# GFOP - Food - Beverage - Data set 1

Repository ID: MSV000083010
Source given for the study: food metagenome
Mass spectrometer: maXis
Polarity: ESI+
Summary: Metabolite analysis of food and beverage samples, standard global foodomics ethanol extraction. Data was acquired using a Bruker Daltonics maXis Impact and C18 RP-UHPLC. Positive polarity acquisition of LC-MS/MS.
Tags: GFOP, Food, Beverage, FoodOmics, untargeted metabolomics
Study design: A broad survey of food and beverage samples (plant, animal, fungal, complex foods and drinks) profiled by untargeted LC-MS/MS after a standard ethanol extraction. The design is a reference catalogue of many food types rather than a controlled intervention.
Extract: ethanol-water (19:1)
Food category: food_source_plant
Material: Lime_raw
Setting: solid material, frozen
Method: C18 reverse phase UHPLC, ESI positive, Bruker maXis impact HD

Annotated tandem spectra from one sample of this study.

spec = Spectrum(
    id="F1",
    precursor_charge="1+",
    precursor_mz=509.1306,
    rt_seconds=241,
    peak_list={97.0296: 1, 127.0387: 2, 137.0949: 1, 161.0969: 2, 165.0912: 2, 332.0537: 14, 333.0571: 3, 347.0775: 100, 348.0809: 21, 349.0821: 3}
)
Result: C23H25O13+; most likely C23H24O13 as [M+H]+. No structure assigned.
Peaks:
- 347.0775 = C17H15O8+
- 332.0537 = C16H12O8+•

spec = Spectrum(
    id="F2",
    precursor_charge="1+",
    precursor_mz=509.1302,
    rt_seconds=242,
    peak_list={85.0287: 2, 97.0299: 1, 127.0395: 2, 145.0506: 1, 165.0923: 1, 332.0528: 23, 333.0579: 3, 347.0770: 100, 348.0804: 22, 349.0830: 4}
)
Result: C23H25O13+; most likely C23H24O13 as [M+H]+. No structure assigned.
Peaks:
- 347.0770 = C17H15O8+
- 332.0528 = C16H12O8+•

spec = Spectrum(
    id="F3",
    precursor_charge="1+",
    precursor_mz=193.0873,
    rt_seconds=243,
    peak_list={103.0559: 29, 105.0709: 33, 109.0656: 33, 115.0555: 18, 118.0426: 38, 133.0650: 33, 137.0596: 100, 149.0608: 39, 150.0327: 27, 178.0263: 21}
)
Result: Composition C11H13O3+; not identified further.
Structure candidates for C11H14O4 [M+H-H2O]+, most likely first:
- Sinapyl alcohol, COc1cc(C=CCO)cc(OC)c1O: 0.14
- 2-(3-hydroxyprop-1-enyl)-3,5-dimethoxyphenol, COc1cc(O)c(C=CCO)c(OC)c1: 0.03
- 4-[(E)-3-hydroxy-3-methoxyprop-1-enyl]-2-methoxyphenol, COc1cc(C=CC(O)OC)ccc1O: 0.03
- other: 0.80
Peaks:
- 150.0327 = C8H6O3+•
- 149.0608 = C9H9O2+ (C2H4O lost)
- 137.0596 = C8H9O2+ (C3H4O lost)
- 133.0650 = C9H9O+ (C2H4O2 lost)
- 118.0426 = C8H6O+•
- 115.0555 = C9H7+ (C2H6O3 lost)
- 109.0656 = C7H9O+ (C4H4O2 lost)
- 105.0709 = C8H9+ (C3H4O3 lost)

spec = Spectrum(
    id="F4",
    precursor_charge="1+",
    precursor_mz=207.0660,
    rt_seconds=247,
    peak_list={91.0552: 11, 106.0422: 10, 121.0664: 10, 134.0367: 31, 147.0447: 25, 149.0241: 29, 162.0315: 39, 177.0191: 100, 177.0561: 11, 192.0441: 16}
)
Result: Composition C11H11O4+; not identified further.
Peaks:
- 177.0561 = C10H9O3+ (CH2O lost)
- 177.0191 = C9H5O4+ (C2H6 lost)
- 162.0315 = C9H6O3+•
- 149.0241 = C8H5O3+ (C3H6O lost)
- 147.0447 = C9H7O2+ (C2H4O2 lost)
- 134.0367 = C8H6O2+•
- 121.0664 = C8H9O+ (C3H2O3 lost)
- 106.0422 = C7H6O+•
- 91.0552 = C7H7+

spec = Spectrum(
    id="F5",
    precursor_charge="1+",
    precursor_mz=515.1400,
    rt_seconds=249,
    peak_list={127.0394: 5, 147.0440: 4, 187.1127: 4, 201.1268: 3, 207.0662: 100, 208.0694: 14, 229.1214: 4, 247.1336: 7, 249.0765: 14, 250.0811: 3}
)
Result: Composition C22H27O14+; not identified further.
Peaks:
- 249.0765 = C13H13O5+
- 247.1336 = C15H19O3+
- 207.0662 = C11H11O4+
- 127.0394 = C6H7O3+
